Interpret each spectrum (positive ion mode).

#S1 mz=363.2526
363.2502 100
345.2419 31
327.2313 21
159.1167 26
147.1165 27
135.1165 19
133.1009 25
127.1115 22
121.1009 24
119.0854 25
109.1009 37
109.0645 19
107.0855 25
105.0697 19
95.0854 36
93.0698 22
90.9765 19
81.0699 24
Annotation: The ion is C22H35O4+. (p = 1.00). RT = 615 s.
Annotated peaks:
  m/z 81.0699 C6H9+
  m/z 93.0698 C7H9+
  m/z 95.0854 C7H11+
  m/z 105.0697 C8H9+
  m/z 107.0855 C8H11+
  m/z 109.0645 C7H9O+
  m/z 109.1009 C8H13+
  m/z 119.0854 C9H11+
  m/z 127.1115 C8H15O+
  m/z 135.1165 C10H15+
  m/z 147.1165 C11H15+
  m/z 327.2313 C22H31O2+
  m/z 345.2419 C22H33O3+
  m/z 363.2502 precursor

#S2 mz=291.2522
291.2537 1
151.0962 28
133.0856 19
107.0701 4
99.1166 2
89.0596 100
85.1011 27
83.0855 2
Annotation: The ion is C16H35O4+. Class: Organooxygen compounds. (p = 1.00). RT = 620 s.
Annotated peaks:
  m/z 85.1011 C6H13+
  m/z 107.0701 C4H11O3+
  m/z 151.0962 C6H15O4+
  m/z 291.2537 precursor

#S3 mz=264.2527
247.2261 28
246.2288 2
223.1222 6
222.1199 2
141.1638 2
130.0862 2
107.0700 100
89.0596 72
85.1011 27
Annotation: Likely formula C14H30O3 ([M+NH4]+, ion C14H34NO3+). Class: Organooxygen compounds. (p = 0.98). RT = 622 s.
Structure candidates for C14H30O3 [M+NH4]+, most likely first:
  2-(2-decoxyethoxy)ethanol, CCCCCCCCCCOCCOCCO, p=0.30
  2-[2-(8-methylnonoxy)ethoxy]ethanol, CC(C)CCCCCCCOCCOCCO, p=0.07
  not listed, p=0.63
Annotated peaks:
  m/z 85.1011 C6H13+
  m/z 107.0700 C4H11O3+
  m/z 247.2261 C14H31O3+

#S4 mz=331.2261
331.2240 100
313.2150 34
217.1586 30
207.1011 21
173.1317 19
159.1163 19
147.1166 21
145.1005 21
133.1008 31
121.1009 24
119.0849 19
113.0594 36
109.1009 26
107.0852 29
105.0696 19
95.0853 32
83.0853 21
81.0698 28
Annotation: The ion is C21H31O3+. (p = 0.99). RT = 625 s.
Annotated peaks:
  m/z 81.0698 C6H9+
  m/z 83.0853 C6H11+
  m/z 95.0853 C7H11+
  m/z 105.0696 C8H9+
  m/z 107.0852 C8H11+
  m/z 109.1009 C8H13+
  m/z 113.0594 C6H9O2+
  m/z 119.0849 C9H11+
  m/z 147.1166 C11H15+
  m/z 173.1317 C13H17+
  m/z 207.1011 C12H15O3+
  m/z 217.1586 C15H21O+
  m/z 313.2150 C21H29O2+
  m/z 331.2240 precursor

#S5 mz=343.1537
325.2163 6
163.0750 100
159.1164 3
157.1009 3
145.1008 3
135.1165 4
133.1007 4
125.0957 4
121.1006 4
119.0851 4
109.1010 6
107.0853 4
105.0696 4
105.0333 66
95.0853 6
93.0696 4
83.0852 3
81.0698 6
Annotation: The ion is C20H23O5+. (p = 1.00). RT = 627 s.
Annotated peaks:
  m/z 81.0698 C6H9+
  m/z 93.0696 C7H9+
  m/z 95.0853 C7H11+
  m/z 105.0333 C7H5O+
  m/z 107.0853 C8H11+
  m/z 109.1010 C8H13+
  m/z 119.0851 C9H11+
  m/z 135.1165 C10H15+
  m/z 163.0750 C10H11O2+

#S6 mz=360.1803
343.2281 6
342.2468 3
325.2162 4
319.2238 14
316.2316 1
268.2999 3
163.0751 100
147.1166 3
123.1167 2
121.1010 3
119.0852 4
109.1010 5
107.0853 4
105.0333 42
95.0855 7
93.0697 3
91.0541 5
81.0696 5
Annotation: Likely formula C20H22O5 ([M+NH4]+, ion C20H26NO5+). (p = 0.94). RT = 628 s.
Structure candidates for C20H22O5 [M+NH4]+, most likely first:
  Di(propylene glycol) dibenzoate, CC(COCC(C)OC(=O)c1ccccc1)OC(=O)c1ccccc1, p=0.30
  2-(2-benzoyloxypropoxy)propyl benzoate, CC(COC(=O)c1ccccc1)OCC(C)OC(=O)c1ccccc1, p=0.15
  2-(1-benzoyloxypropan-2-yloxy)propyl benzoate, CC(COC(=O)c1ccccc1)OC(C)COC(=O)c1ccccc1, p=0.06
  3-(3-benzoyloxypropoxy)propyl benzoate, O=C(OCCCOCCCOC(=O)c1ccccc1)c1ccccc1, p=0.05
  not listed, p=0.44
Annotated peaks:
  m/z 81.0696 C6H9+
  m/z 91.0541 C7H7+
  m/z 95.0855 C7H11+
  m/z 105.0333 C7H5O+
  m/z 109.1010 C8H13+
  m/z 119.0852 C9H11+
  m/z 163.0751 C10H11O2+

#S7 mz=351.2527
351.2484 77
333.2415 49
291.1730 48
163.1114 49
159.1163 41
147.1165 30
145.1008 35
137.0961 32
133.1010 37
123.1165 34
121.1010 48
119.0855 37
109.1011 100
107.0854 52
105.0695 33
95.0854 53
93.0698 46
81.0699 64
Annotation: Level 3: related to the [M+H]+ ion of 5-(1,2,4a,5-tetramethyl-7-oxo-3,4,8,8a-tetrahydro-2H-naphthalen-1-yl)-3-methylpentanoic acid, CC1=CC(=O)CC2C1(C)CCC(C)C2(C)CCC(C)CC(=O)O, with +CH2O (+30.0106 Da). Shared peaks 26, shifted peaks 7. Formula C21H34O4, [M+H]+. Treat the relationship as a lead only. RT = 628 s.
Annotated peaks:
  m/z 81.0699 C6H9+
  m/z 93.0698 C7H9+
  m/z 95.0854 C7H11+
  m/z 105.0695 C8H9+
  m/z 107.0854 C8H11+
  m/z 109.1011 C8H13+
  m/z 119.0855 C9H11+
  m/z 123.1165 C9H15+
  m/z 137.0961 C9H13O+
  m/z 147.1165 C11H15+
  m/z 163.1114 C11H15O+
  m/z 351.2484 precursor

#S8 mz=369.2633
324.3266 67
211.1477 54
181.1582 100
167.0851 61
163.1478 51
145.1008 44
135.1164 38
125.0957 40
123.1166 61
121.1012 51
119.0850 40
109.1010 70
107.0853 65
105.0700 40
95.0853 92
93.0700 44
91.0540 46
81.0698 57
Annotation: The ion is C21H37O5+. This ion alone may not settle the call. (p = 0.98). RT = 629 s.
Annotated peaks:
  m/z 81.0698 C6H9+
  m/z 91.0540 C7H7+
  m/z 93.0700 C7H9+
  m/z 95.0853 C7H11+
  m/z 105.0700 C8H9+
  m/z 107.0853 C8H11+
  m/z 109.1010 C8H13+
  m/z 119.0850 C9H11+
  m/z 123.1166 C9H15+
  m/z 125.0957 C8H13O+
  m/z 135.1164 C10H15+
  m/z 163.1478 C12H19+
  m/z 167.0851 C13H11+
  m/z 181.1582 C12H21O+

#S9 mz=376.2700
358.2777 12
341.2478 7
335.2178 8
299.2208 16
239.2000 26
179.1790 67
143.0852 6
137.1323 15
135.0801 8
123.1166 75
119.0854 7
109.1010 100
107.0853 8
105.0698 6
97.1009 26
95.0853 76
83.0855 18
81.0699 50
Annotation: Likely formula C19H34O6 ([M+NH4]+, ion C19H38NO6+). (p = 0.95). RT = 631 s.
Structure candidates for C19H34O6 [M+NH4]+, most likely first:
  (8,10-diacetyloxy-5,7,9-trimethyldecyl) acetate, CC(=O)OCCCCC(C)CC(C)C(OC(C)=O)C(C)COC(C)=O, p=0.08
  2,2-bis(acetyloxymethyl)undecyl acetate, CCCCCCCCCC(COC(C)=O)(COC(C)=O)COC(C)=O, p=0.06
  CCCCCCCCCCC(OC(C)=O)C(COC(C)=O)OC(C)=O (in silico), p=0.03
  not listed, p=0.83
Annotated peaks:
  m/z 81.0699 C6H9+
  m/z 83.0855 C6H11+
  m/z 95.0853 C7H11+
  m/z 97.1009 C7H13+
  m/z 105.0698 C8H9+
  m/z 107.0853 C8H11+
  m/z 109.1010 C8H13+
  m/z 119.0854 C9H11+
  m/z 123.1166 C9H15+
  m/z 135.0801 C9H11O+
  m/z 137.1323 C10H17+
  m/z 143.0852 C11H11+
  m/z 179.1790 C13H23+
  m/z 239.2000 C15H27O2+
  m/z 299.2208 C17H31O4+

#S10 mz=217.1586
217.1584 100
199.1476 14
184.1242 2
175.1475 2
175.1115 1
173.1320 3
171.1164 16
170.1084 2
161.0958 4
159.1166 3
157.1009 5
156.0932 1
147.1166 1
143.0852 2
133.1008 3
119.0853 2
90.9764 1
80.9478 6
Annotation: The ion is C15H21O+. (p = 1.00). RT = 637 s.
Annotated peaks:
  m/z 119.0853 C9H11+
  m/z 143.0852 C11H11+
  m/z 147.1166 C11H15+
  m/z 157.1009 C12H13+
  m/z 161.0958 C11H13O+
  m/z 170.1084 C13H14+•
  m/z 171.1164 C13H15+
  m/z 173.1320 C13H17+
  m/z 175.1115 C12H15O+
  m/z 175.1475 C13H19+
  m/z 184.1242 C14H16+•
  m/z 199.1476 C15H19+
  m/z 217.1584 precursor

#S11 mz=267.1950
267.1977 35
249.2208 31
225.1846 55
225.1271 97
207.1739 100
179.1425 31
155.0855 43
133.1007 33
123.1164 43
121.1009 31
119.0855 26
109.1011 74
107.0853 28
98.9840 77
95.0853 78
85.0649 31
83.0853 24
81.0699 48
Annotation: The ion is C16H27O3+. (p = 0.99). RT = 639 s.
Annotated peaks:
  m/z 81.0699 C6H9+
  m/z 83.0853 C6H11+
  m/z 85.0649 C5H9O+
  m/z 95.0853 C7H11+
  m/z 107.0853 C8H11+
  m/z 109.1011 C8H13+
  m/z 119.0855 C9H11+
  m/z 123.1164 C9H15+
  m/z 179.1425 C12H19O+
  m/z 207.1739 C14H23O+
  m/z 225.1846 C14H25O2+
  m/z 267.1977 precursor

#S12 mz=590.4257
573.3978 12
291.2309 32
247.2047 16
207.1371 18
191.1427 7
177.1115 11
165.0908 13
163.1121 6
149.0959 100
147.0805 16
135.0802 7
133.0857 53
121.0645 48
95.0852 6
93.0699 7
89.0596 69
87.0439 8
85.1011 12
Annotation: Ion formula probably C31H60NO9+. (p = 0.71). RT = 640 s.
Structure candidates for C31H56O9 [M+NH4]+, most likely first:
  CCCCCCCCCc1ccc(OCCOCCOCCOCCOCCOCCOCCOCCO)cc1, p=0.27
  CCCCCCCCCc1ccccc1OCCOCCOCCOCCOCCOCCOCCOCCO, p=0.05
  CCCCCCC(C)(C)c1ccc(OCCOCCOCCOCCOCCOCCOCCOCCO)cc1, p=0.04
  not listed, p=0.64
Annotated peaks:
  m/z 85.1011 C6H13+
  m/z 87.0439 C4H7O2+
  m/z 93.0699 C7H9+
  m/z 95.0852 C7H11+
  m/z 121.0645 C8H9O+
  m/z 135.0802 C9H11O+
  m/z 147.0805 C10H11O+
  m/z 149.0959 C10H13O+
  m/z 163.1121 C11H15O+
  m/z 165.0908 C10H13O2+
  m/z 191.1427 C13H19O+
  m/z 207.1371 C13H19O2+
  m/z 247.2047 C17H27O+
  m/z 291.2309 C19H31O2+
  m/z 573.3978 C31H57O9+

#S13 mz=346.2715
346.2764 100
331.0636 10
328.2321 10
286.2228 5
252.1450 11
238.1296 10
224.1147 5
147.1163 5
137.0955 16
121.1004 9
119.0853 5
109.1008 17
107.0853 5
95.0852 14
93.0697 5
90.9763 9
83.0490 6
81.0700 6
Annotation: The ion is C20H37NNaO2+. This ion alone may not settle the call. (p = 0.93). RT = 640 s.
Annotated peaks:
  m/z 81.0700 C6H9+
  m/z 83.0490 C5H7O+
  m/z 93.0697 C7H9+
  m/z 95.0852 C7H11+
  m/z 107.0853 C8H11+
  m/z 109.1008 C8H13+
  m/z 119.0853 C9H11+
  m/z 137.0955 C9H13O+
  m/z 147.1163 C11H15+

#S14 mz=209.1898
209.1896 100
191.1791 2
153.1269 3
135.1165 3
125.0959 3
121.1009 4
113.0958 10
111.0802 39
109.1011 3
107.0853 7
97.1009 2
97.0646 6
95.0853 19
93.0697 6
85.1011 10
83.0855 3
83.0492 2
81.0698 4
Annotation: The ion is C14H25O+. (p = 1.00). RT = 641 s.
Annotated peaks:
  m/z 81.0698 C6H9+
  m/z 83.0492 C5H7O+
  m/z 83.0855 C6H11+
  m/z 85.1011 C6H13+
  m/z 93.0697 C7H9+
  m/z 95.0853 C7H11+
  m/z 97.0646 C6H9O+
  m/z 97.1009 C7H13+
  m/z 107.0853 C8H11+
  m/z 109.1011 C8H13+
  m/z 111.0802 C7H11O+
  m/z 113.0958 C7H13O+
  m/z 125.0959 C8H13O+
  m/z 135.1165 C10H15+
  m/z 153.1269 C10H17O+
  m/z 191.1791 C14H23+
  m/z 209.1896 precursor

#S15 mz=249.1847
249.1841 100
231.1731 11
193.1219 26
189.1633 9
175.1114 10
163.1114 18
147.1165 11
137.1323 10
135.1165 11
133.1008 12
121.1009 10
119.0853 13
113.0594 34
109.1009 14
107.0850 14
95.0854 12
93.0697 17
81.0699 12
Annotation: The ion is C16H25O2+. (p = 1.00). RT = 643 s.
Annotated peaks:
  m/z 81.0699 C6H9+
  m/z 93.0697 C7H9+
  m/z 95.0854 C7H11+
  m/z 107.0850 C8H11+
  m/z 109.1009 C8H13+
  m/z 113.0594 C6H9O2+
  m/z 119.0853 C9H11+
  m/z 135.1165 C10H15+
  m/z 137.1323 C10H17+
  m/z 147.1165 C11H15+
  m/z 163.1114 C11H15O+
  m/z 175.1114 C12H15O+
  m/z 189.1633 C14H21+
  m/z 193.1219 C12H17O2+
  m/z 231.1731 C16H23O+
  m/z 249.1841 precursor

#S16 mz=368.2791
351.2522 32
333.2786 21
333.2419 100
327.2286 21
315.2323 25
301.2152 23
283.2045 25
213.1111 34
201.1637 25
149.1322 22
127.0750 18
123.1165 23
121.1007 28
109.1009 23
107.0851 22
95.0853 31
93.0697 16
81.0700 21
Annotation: Likely formula C21H34O4 ([M+NH4]+, ion C21H38NO4+). (p = 1.00). RT = 646 s.
Annotated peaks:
  m/z 81.0700 C6H9+
  m/z 93.0697 C7H9+
  m/z 95.0853 C7H11+
  m/z 107.0851 C8H11+
  m/z 109.1009 C8H13+
  m/z 123.1165 C9H15+
  m/z 127.0750 C7H11O2+
  m/z 149.1322 C11H17+
  m/z 201.1637 C15H21+
  m/z 213.1111 C11H17O4+
  m/z 283.2045 C20H27O+
  m/z 301.2152 C20H29O2+
  m/z 315.2323 C21H31O2+
  m/z 333.2419 C21H33O3+
  m/z 351.2522 C21H35O4+

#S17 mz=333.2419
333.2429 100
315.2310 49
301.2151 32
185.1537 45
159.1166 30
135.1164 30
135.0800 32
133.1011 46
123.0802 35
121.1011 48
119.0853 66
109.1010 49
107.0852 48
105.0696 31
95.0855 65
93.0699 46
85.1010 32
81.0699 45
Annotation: The ion is C21H33O3+. (p = 1.00) Co-elutes with S16, which gives this ion as a fragment: possibly formed in the source. RT = 646 s.
Annotated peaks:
  m/z 81.0699 C6H9+
  m/z 85.1010 C6H13+
  m/z 93.0699 C7H9+
  m/z 95.0855 C7H11+
  m/z 105.0696 C8H9+
  m/z 107.0852 C8H11+
  m/z 109.1010 C8H13+
  m/z 119.0853 C9H11+
  m/z 123.0802 C8H11O+
  m/z 135.0800 C9H11O+
  m/z 135.1164 C10H15+
  m/z 185.1537 C11H21O2+
  m/z 301.2151 C20H29O2+
  m/z 315.2310 C21H31O2+
  m/z 333.2429 precursor

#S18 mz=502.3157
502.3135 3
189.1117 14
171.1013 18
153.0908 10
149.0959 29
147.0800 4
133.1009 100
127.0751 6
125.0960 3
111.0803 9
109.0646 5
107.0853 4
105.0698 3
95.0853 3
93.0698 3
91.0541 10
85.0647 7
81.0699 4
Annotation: [M+NH4]+ of C29H40O6; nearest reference CCCc1ccc(C2OC(C(O)CO)C3OC(c4ccc(CCC)cc4)OC(CCC)C3O2)cc1, or a close isomer. RT = 650 s.
Annotated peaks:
  m/z 85.0647 C5H9O+
  m/z 91.0541 C7H7+
  m/z 105.0698 C8H9+
  m/z 109.0646 C7H9O+
  m/z 147.0800 C10H11O+
  m/z 149.0959 C10H13O+
  m/z 153.0908 C9H13O2+
  m/z 171.1013 C9H15O3+
  m/z 189.1117 C9H17O4+
  m/z 502.3135 precursor

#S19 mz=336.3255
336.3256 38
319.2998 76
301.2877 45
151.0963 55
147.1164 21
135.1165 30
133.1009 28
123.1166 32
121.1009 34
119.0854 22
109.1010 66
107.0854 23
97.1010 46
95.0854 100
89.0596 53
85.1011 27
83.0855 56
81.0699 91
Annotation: The ion is C22H42NO+. (p = 0.99). RT = 651 s.
Annotated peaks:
  m/z 81.0699 C6H9+
  m/z 83.0855 C6H11+
  m/z 85.1011 C6H13+
  m/z 95.0854 C7H11+
  m/z 97.1010 C7H13+
  m/z 107.0854 C8H11+
  m/z 109.1010 C8H13+
  m/z 119.0854 C9H11+
  m/z 123.1166 C9H15+
  m/z 135.1165 C10H15+
  m/z 147.1164 C11H15+
  m/z 301.2877 C22H37+
  m/z 319.2998 C22H39O+
  m/z 336.3256 precursor

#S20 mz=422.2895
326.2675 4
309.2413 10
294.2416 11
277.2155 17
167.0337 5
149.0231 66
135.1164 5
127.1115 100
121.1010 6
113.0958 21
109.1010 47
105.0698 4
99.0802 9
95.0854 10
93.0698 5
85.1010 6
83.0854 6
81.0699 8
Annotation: Ion formula probably C24H40NO5+. (p = 0.86). RT = 660 s.
Annotated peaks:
  m/z 81.0699 C6H9+
  m/z 83.0854 C6H11+
  m/z 85.1010 C6H13+
  m/z 93.0698 C7H9+
  m/z 95.0854 C7H11+
  m/z 99.0802 C6H11O+
  m/z 105.0698 C8H9+
  m/z 109.1010 C8H13+
  m/z 113.0958 C7H13O+
  m/z 127.1115 C8H15O+
  m/z 135.1164 C10H15+
  m/z 149.0231 C8H5O3+
  m/z 167.0337 C8H7O4+
  m/z 277.2155 C18H29O2+
  m/z 294.2416 C18H32NO2+
  m/z 309.2413 C19H33O3+
  m/z 326.2675 C19H36NO3+

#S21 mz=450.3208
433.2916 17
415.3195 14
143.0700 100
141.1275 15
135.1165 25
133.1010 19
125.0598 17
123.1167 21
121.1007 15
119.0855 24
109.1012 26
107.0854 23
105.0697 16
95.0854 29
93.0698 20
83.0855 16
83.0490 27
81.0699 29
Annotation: The ion is C26H44NO5+. (p = 1.00). RT = 667 s.
Annotated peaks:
  m/z 81.0699 C6H9+
  m/z 83.0490 C5H7O+
  m/z 83.0855 C6H11+
  m/z 93.0698 C7H9+
  m/z 95.0854 C7H11+
  m/z 105.0697 C8H9+
  m/z 107.0854 C8H11+
  m/z 109.1012 C8H13+
  m/z 119.0855 C9H11+
  m/z 123.1167 C9H15+
  m/z 125.0598 C7H9O2+
  m/z 135.1165 C10H15+
  m/z 141.1275 C9H17O+
  m/z 143.0700 C7H11O3+

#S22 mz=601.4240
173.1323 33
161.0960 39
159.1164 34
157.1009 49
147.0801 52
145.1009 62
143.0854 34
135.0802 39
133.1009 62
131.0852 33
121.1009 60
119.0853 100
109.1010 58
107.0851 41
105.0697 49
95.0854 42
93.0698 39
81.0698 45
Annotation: The ion is C40H57O4+. (p = 1.00). RT = 668 s.
Annotated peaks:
  m/z 81.0698 C6H9+
  m/z 93.0698 C7H9+
  m/z 95.0854 C7H11+
  m/z 105.0697 C8H9+
  m/z 107.0851 C8H11+
  m/z 109.1010 C8H13+
  m/z 119.0853 C9H11+
  m/z 131.0852 C10H11+
  m/z 135.0802 C9H11O+
  m/z 143.0854 C11H11+
  m/z 147.0801 C10H11O+
  m/z 157.1009 C12H13+
  m/z 161.0960 C11H13O+
  m/z 173.1323 C13H17+

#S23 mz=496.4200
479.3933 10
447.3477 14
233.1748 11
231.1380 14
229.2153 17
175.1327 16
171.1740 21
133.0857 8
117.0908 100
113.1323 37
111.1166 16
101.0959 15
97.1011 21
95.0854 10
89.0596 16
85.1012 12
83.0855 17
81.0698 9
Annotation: Likely formula C26H54O7 ([M+NH4]+, ion C26H58NO7+). Class: Organooxygen compounds. (p = 0.95). RT = 671 s.
Structure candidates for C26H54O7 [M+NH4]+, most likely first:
  CCCCCCCCOCC(C)OCC(C)OCC(C)OCC(C)OCC(C)OCC(C)O (in silico), p=0.14
  CCCCCCCCOC(C)COC(C)COC(C)COC(C)COC(C)COC(C)CO, p=0.07
  not listed, p=0.79
Annotated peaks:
  m/z 81.0698 C6H9+
  m/z 83.0855 C6H11+
  m/z 85.1012 C6H13+
  m/z 95.0854 C7H11+
  m/z 97.1011 C7H13+
  m/z 101.0959 C6H13O+
  m/z 111.1166 C8H15+
  m/z 113.1323 C8H17+
  m/z 117.0908 C6H13O2+
  m/z 171.1740 C11H23O+
  m/z 175.1327 C9H19O3+
  m/z 229.2153 C14H29O2+
  m/z 233.1748 C12H25O4+
  m/z 479.3933 C26H55O7+

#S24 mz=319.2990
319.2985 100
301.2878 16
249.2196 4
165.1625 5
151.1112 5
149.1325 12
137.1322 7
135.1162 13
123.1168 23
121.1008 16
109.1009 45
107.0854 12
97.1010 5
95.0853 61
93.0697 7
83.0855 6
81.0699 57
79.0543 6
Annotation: The ion is C22H39O+. (p = 1.00). RT = 706 s.
Annotated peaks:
  m/z 79.0543 C6H7+
  m/z 81.0699 C6H9+
  m/z 83.0855 C6H11+
  m/z 93.0697 C7H9+
  m/z 95.0853 C7H11+
  m/z 97.1010 C7H13+
  m/z 107.0854 C8H11+
  m/z 109.1009 C8H13+
  m/z 123.1168 C9H15+
  m/z 135.1162 C10H15+
  m/z 137.1322 C10H17+
  m/z 149.1325 C11H17+
  m/z 151.1112 C10H15O+
  m/z 165.1625 C12H21+
  m/z 301.2878 C22H37+
  m/z 319.2985 precursor

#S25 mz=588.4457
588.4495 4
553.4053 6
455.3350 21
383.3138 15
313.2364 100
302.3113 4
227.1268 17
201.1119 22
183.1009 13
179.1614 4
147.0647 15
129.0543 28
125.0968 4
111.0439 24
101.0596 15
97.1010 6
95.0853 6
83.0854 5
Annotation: Likely formula C32H58O8 ([M+NH4]+, ion C32H62NO8+). (p = 0.93). RT = 719 s.
Annotated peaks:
  m/z 83.0854 C6H11+
  m/z 95.0853 C7H11+
  m/z 97.1010 C7H13+
  m/z 101.0596 C5H9O2+
  m/z 111.0439 C6H7O2+
  m/z 129.0543 C6H9O3+
  m/z 147.0647 C6H11O4+
  m/z 183.1009 C10H15O3+
  m/z 201.1119 C10H17O4+
  m/z 227.1268 C12H19O4+
  m/z 313.2364 C18H33O4+
  m/z 383.3138 C23H43O4+
  m/z 455.3350 C26H47O6+
  m/z 588.4495 precursor

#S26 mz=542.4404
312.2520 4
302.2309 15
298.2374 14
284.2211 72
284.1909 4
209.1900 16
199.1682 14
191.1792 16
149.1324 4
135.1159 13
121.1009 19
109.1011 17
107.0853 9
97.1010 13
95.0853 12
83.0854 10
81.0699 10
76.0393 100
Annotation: The ion is C31H60NO6+. (p = 0.98). RT = 734 s.
Annotated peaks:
  m/z 76.0393 C2H6NO2+
  m/z 81.0699 C6H9+
  m/z 83.0854 C6H11+
  m/z 95.0853 C7H11+
  m/z 97.1010 C7H13+
  m/z 107.0853 C8H11+
  m/z 109.1011 C8H13+
  m/z 135.1159 C10H15+
  m/z 191.1792 C14H23+
  m/z 199.1682 C12H23O2+
  m/z 209.1900 C14H25O+
  m/z 284.2211 C16H30NO3+
  m/z 298.2374 C17H32NO3+
  m/z 302.2309 C16H32NO4+

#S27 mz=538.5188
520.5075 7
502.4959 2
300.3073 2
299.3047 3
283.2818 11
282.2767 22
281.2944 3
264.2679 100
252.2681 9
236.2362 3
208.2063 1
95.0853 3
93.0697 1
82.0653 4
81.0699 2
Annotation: ceramide; Cer 18:1;O2/16:0; C34H67NO3; [M+H]+. Double-bond positions are not determined. RT = 740 s.
Annotated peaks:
  m/z 252.2681 C17H34N+
  m/z 264.2679 C18H34N+
  m/z 520.5075 C34H66NO2+
